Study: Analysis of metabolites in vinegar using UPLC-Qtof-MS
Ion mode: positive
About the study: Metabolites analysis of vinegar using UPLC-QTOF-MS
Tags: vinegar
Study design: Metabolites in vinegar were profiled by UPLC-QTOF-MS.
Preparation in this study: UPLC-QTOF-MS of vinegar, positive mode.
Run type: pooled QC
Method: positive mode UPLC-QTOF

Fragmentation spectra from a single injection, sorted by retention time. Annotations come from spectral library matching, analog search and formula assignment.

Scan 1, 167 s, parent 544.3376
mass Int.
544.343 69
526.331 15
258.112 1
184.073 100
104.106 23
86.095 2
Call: Level 3: LPC 20:4 | C28H50NO7P | [M+H]+.
Peaks:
  544.343 = C28H51NO7P+ (precursor)
  526.331 = C28H49NO6P+
  104.106 = C5H14NO+

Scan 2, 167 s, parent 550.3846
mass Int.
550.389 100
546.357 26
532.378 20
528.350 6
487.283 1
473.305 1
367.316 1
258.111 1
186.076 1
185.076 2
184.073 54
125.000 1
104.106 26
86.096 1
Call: LPC 20:1, C28H56NO7P, [M+H]+; lysophosphatidylcholine by its class-specific fragments.
Peaks:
  550.389 = C28H57NO7P+ (precursor)
  532.378 = C28H55NO6P+
  104.106 = C5H14NO+

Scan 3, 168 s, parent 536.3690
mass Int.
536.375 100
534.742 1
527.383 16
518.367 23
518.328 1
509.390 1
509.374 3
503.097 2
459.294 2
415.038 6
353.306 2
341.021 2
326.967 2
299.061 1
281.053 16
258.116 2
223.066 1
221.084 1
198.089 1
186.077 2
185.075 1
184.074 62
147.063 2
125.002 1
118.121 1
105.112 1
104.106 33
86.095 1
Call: LPC 19:1, C27H54NO7P, [M+H]+; lysophosphatidylcholine by its class-specific fragments.
Peaks:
  536.375 = C27H55NO7P+ (precursor)
  104.106 = C5H14NO+

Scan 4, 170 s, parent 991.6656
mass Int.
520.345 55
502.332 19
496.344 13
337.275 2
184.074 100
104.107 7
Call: The ion is C48H101N2O14P2+.
Peaks:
  104.107 = C5H14NO+

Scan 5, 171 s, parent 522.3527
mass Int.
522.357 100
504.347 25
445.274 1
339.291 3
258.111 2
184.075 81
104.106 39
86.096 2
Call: Lipid: LPC 18:1 (C26H52NO7P, [M+H]+).
Peaks:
  522.357 = C26H53NO7P+ (precursor)
  504.347 = C26H51NO6P+
  184.075 = C12H10NO+
  104.106 = C5H14NO+

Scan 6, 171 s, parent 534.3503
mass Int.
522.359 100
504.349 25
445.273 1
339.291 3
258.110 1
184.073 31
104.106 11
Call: lysophosphatidylcholine; LPC 19:2; C27H52NO7P; [M+H]+. Double-bond position and branching are not determined.
Peaks:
  104.106 = C5H14NO+

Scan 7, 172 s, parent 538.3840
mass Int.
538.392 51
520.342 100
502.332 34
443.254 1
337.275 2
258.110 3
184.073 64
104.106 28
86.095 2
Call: lysophosphatidylcholine; LPC 19:0; C27H56NO7P; [M+H]+. The spectrum gives chain length, not branching or attachment site.
Peaks:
  104.106 = C5H14NO+

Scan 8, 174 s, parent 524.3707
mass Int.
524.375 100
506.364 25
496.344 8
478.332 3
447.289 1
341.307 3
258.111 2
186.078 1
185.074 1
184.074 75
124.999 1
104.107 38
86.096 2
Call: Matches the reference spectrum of LPC 18:0: C26H54NO7P, ion [M+H]+.
Peaks:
  447.289 = C23H44O6P+
  124.999 = C2H6O4P+
  104.107 = C5H14NO+
  86.096 = C5H12N+

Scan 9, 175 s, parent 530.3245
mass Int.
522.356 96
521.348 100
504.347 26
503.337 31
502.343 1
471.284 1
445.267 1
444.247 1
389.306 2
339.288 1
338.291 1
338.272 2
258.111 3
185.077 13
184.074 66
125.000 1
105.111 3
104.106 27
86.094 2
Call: lysophosphatidylcholine; LPC 19:4; C27H48NO7P; [M+H]+.
Peaks:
  104.106 = C5H14NO+

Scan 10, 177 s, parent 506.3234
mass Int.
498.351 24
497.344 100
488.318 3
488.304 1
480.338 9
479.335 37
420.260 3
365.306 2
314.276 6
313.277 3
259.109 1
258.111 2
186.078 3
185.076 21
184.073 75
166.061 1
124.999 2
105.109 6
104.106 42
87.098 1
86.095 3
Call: Fragments are those of a lysophosphatidylcholine. Mass fits LPC 17:2, C25H48NO7P, as [M+H]+.
Peaks:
  104.106 = C5H14NO+

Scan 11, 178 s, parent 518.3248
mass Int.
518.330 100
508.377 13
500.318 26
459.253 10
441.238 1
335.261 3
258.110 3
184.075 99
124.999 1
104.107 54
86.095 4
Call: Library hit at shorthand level: LPC 18:3 | C26H48NO7P | [M+H]+. (lysophosphatidylcholine).
Peaks:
  441.238 = C23H38O6P+
  124.999 = C2H6O4P+
  104.107 = C5H14NO+

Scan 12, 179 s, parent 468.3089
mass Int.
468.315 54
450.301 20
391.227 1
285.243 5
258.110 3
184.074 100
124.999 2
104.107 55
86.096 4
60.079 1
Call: Lipid LPC 14:0 (C22H46NO7P, [M+H]+), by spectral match.
Peaks:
  450.301 = C22H45NO6P+
  391.227 = C19H36O6P+
  285.243 = C17H33O3+
  258.110 = C8H21NO6P+
  124.999 = C2H6O4P+
  104.107 = C5H14NO+
  86.096 = C5H12N+

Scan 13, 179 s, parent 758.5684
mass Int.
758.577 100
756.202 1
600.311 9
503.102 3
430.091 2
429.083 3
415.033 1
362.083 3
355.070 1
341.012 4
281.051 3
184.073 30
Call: phosphatidylcholine; PC 34:2; C42H80NO8P; [M+H]+.

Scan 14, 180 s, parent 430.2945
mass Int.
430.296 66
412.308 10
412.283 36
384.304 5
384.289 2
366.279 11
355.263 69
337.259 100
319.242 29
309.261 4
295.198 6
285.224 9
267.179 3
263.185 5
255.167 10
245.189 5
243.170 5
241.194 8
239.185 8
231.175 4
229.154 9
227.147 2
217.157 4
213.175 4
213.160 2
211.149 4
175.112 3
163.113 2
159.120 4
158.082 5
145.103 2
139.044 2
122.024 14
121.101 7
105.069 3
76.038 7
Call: The ion is C26H40NO4+. Class: Steroids and steroid derivatives.
Peaks:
  430.296 = C26H40NO4+ (precursor)
  412.283 = C26H38NO3+
  366.279 = C25H36NO+
  355.263 = C24H35O2+
  319.242 = C24H31+
  245.189 = C17H25O+
  241.194 = C18H25+
  158.082 = C7H12NO3+
  122.024 = C6H4NO2+
  121.101 = C9H13+
  76.038 = C2H6NO2+

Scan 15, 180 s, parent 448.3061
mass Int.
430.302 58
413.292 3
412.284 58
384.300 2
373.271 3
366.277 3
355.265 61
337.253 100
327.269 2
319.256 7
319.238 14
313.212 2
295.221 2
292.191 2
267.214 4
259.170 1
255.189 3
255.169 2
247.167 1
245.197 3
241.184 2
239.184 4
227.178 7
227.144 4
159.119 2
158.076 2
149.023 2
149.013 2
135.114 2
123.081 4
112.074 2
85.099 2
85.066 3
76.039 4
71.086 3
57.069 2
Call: The ion is C26H42NO5+. Class: Steroids and steroid derivatives.
Peaks:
  412.284 = C26H38NO3+
  355.265 = C24H35O2+
  337.253 = C24H33O+
  319.238 = C24H31+
  227.178 = C17H23+
  227.144 = C16H19O+

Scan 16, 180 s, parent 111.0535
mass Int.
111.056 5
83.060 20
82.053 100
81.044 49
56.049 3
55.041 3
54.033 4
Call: C5H7N2O+; most likely C5H6N2O as [M+H]+. No structure assigned.
Structure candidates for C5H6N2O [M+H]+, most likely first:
  Imidazole-4-acetaldehyde, O=CCc1c[nH]cn1, p=49%
  other, p=51%
Peaks:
  111.056 = C5H7N2O+ (precursor)
  83.060 = C4H7N2+
  81.044 = C4H5N2+
  54.033 = C3H4N+

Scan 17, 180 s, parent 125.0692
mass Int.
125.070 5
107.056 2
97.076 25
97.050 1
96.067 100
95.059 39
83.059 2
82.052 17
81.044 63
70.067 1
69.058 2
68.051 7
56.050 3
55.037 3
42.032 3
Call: C6H9N2O+; most likely C6H8N2O as [M+H]+. No structure assigned. Class: Azoles.
Structure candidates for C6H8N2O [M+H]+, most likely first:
  2-(3-methylimidazol-4-yl)acetaldehyde, Cn1cncc1CC=O, p=20%
  Cn1cnc(CC=O)c1, p=19%
  4-methylpyrazine-1-carbaldehyde, CN1C=CN(C=O)C=C1, p=3%
  other, p=58%
Peaks:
  125.070 = C6H9N2O+ (precursor)
  97.076 = C5H9N2+
  95.059 = C5H7N2+
  81.044 = C4H5N2+
  68.051 = C4H6N+

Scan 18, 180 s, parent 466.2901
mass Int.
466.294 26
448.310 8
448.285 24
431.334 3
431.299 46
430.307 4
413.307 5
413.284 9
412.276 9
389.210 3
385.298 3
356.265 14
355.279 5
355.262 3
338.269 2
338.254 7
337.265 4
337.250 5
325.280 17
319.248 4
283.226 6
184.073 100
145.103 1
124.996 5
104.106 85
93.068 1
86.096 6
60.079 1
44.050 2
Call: LPC 14:1, C22H44NO7P, [M+H]+; lysophosphatidylcholine by its class-specific fragments.
Peaks:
  466.294 = C22H45NO7P+ (precursor)
  448.285 = C22H43NO6P+
  412.276 = C19H43NO6P+
  355.279 = C21H39O4+
  337.250 = C17H38O4P+
  283.226 = C17H31O3+
  104.106 = C5H14NO+
  86.096 = C5H12N+
